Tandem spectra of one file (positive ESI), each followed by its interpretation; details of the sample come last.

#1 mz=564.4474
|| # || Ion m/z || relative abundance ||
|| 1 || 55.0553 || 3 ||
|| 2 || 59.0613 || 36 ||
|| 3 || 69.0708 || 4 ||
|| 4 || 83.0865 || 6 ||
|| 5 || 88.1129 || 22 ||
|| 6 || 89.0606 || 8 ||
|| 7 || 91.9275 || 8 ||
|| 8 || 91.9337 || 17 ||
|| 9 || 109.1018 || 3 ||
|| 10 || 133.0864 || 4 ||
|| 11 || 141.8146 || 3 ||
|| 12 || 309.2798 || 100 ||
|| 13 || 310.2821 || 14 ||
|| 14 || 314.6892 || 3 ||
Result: Composition C30H62NO8+; not identified further. Likely class: Fatty Acyls. (p = 0.99). RT 5.5 min.
Peak assignments: m/z 69.0708 C5H9+; m/z 83.0865 C6H11+; m/z 309.2798 C20H37O2+

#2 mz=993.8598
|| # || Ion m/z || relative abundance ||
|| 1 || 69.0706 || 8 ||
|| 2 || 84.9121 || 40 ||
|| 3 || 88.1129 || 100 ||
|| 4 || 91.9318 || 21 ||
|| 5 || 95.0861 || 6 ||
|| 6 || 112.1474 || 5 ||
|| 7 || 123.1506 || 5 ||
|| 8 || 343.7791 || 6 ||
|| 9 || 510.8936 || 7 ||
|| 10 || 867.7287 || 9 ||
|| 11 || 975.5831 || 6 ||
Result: Composition C63H113N2O6+; not identified further. This ion alone may not settle the call. (p = 0.98). RT 16.7 min.
Peak assignments: m/z 69.0706 C5H9+; m/z 88.1129 C5H14N+; m/z 95.0861 C7H11+; m/z 867.7287 C54H95N2O6+

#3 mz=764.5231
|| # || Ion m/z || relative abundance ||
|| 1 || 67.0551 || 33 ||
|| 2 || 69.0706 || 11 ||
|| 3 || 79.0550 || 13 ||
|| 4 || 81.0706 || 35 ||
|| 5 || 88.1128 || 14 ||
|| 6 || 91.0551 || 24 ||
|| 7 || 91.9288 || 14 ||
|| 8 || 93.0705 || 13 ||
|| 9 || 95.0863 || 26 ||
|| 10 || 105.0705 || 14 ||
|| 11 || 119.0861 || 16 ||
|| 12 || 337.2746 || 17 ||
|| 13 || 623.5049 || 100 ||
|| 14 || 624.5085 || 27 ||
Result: Level 3: PE 38:6 | C43H74NO8P | [M+H]+. RT 11.7 min.
Peak assignments: m/z 67.0551 C5H7+; m/z 69.0706 C5H9+; m/z 79.0550 C6H7+; m/z 81.0706 C6H9+; m/z 88.1128 C5H14N+; m/z 91.0551 C7H7+; m/z 93.0705 C7H9+; m/z 95.0863 C7H11+; m/z 105.0705 C8H9+; m/z 119.0861 C9H11+; m/z 337.2746 C21H37O3+

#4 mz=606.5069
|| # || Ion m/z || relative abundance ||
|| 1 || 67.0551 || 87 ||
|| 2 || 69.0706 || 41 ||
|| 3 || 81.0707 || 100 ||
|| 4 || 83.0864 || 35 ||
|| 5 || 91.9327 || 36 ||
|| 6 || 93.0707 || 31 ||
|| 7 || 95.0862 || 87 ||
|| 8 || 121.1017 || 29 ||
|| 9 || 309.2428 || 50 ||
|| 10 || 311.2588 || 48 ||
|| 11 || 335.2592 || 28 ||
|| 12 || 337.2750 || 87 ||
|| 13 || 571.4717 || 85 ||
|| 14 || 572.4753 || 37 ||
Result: Composition C37H68NO5+; not identified further. Likely class: Glycerolipids. (p = 1.00). RT 12.6 min.
Peak assignments: m/z 67.0551 C5H7+; m/z 69.0706 C5H9+; m/z 81.0707 C6H9+; m/z 83.0864 C6H11+; m/z 93.0707 C7H9+; m/z 95.0862 C7H11+; m/z 121.1017 C9H13+; m/z 309.2428 C19H33O3+; m/z 311.2588 C19H35O3+; m/z 335.2592 C21H35O3+; m/z 337.2750 C21H37O3+; m/z 571.4717 C37H63O4+

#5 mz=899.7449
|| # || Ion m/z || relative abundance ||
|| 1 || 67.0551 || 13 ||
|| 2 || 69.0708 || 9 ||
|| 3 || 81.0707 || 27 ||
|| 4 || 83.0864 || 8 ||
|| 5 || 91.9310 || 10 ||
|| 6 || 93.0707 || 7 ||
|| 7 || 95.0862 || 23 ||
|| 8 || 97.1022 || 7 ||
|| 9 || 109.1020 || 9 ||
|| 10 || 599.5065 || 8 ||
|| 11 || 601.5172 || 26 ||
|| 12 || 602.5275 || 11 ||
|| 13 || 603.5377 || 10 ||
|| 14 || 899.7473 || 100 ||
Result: Tentative composition C55H104KO6+. RT 17.1 min.
Peak assignments: m/z 67.0551 C5H7+; m/z 69.0708 C5H9+; m/z 81.0707 C6H9+; m/z 83.0864 C6H11+; m/z 93.0707 C7H9+; m/z 95.0862 C7H11+; m/z 97.1022 C7H13+; m/z 109.1020 C8H13+; m/z 603.5377 C39H71O4+; m/z 899.7473 C55H104KO6+ (precursor)

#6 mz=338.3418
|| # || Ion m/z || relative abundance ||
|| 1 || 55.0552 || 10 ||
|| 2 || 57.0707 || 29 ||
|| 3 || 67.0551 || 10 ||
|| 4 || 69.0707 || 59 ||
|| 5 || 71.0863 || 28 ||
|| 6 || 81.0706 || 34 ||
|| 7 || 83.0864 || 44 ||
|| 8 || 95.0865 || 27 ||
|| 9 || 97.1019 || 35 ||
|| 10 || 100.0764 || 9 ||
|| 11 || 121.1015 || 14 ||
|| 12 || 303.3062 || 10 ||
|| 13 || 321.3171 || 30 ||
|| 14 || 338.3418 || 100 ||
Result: [M+H]+ of FA 22:1 amide, C22H43NO. (p = 0.92). RT 12.7 min.
Peak assignments: m/z 55.0552 C4H7+; m/z 57.0707 C4H9+; m/z 67.0551 C5H7+; m/z 69.0707 C5H9+; m/z 71.0863 C5H11+; m/z 81.0706 C6H9+; m/z 83.0864 C6H11+; m/z 95.0865 C7H11+; m/z 97.1019 C7H13+; m/z 100.0764 C5H10NO+; m/z 121.1015 C9H13+; m/z 303.3062 C22H39+; m/z 321.3171 C22H41O+; m/z 338.3418 C22H44NO+ (precursor)

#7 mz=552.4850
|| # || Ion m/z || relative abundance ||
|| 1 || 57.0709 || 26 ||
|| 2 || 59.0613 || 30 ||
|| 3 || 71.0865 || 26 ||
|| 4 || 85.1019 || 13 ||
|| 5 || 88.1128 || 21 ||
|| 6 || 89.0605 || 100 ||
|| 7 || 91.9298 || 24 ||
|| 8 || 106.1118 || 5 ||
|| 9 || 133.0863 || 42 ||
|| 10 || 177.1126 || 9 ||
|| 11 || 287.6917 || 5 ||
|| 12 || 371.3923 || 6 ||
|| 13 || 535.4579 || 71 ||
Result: Composition C30H66NO7+; not identified further. Likely class: Organooxygen compounds. (p = 0.91). RT 8.0 min.
Peak assignments: m/z 57.0709 C4H9+; m/z 71.0865 C5H11+; m/z 85.1019 C6H13+; m/z 371.3923 C24H51O2+; m/z 535.4579 C30H63O7+

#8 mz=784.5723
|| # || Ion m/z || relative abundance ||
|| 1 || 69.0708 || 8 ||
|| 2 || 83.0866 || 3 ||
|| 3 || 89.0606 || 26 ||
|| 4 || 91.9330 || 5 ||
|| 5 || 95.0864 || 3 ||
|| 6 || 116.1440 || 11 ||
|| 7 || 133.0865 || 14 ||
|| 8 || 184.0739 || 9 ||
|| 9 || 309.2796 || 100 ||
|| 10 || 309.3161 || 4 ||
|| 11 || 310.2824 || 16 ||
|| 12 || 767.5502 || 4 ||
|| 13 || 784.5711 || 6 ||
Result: Likely formula C40H78O13 ([M+NH4]+, ion C40H82NO13+). (p = 0.95). RT 5.0 min.
Structure candidates for C40H78O13 [M+NH4]+, most likely first: CCCCCCCCC=CCCCCCCCC(=O)OCCOCCOCCOCCOCCOCCOCCOCCOCCOCCOCCO (in silico) 20%; none of these 80%
Peak assignments: m/z 69.0708 C5H9+; m/z 89.0606 C4H9O2+; m/z 133.0865 C6H13O3+; m/z 309.2796 C20H37O2+

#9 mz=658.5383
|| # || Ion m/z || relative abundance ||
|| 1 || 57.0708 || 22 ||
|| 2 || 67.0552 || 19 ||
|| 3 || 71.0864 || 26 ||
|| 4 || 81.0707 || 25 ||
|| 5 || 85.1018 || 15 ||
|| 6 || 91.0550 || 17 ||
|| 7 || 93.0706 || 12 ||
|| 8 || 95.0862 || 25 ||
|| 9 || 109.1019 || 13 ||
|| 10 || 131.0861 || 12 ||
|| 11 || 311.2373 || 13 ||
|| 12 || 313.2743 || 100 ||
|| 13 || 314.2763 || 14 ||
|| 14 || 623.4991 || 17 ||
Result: Likely formula C41H68O5 ([M+NH4]+, ion C41H72NO5+). Likely class: Glycerolipids. (p = 0.98). RT 13.2 min.
Peak assignments: m/z 57.0708 C4H9+; m/z 67.0552 C5H7+; m/z 71.0864 C5H11+; m/z 81.0707 C6H9+; m/z 85.1018 C6H13+; m/z 91.0550 C7H7+; m/z 93.0706 C7H9+; m/z 95.0862 C7H11+; m/z 109.1019 C8H13+; m/z 131.0861 C10H11+; m/z 311.2373 C22H31O+; m/z 313.2743 C19H37O3+

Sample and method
Source: Homo sapiens
MS platform: Q-Exactive
Preparation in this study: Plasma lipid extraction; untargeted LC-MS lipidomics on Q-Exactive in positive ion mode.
Method: positive mode LC-MS, Q-Exactive
Material: plasma
Clinical group: normal control
Dataset: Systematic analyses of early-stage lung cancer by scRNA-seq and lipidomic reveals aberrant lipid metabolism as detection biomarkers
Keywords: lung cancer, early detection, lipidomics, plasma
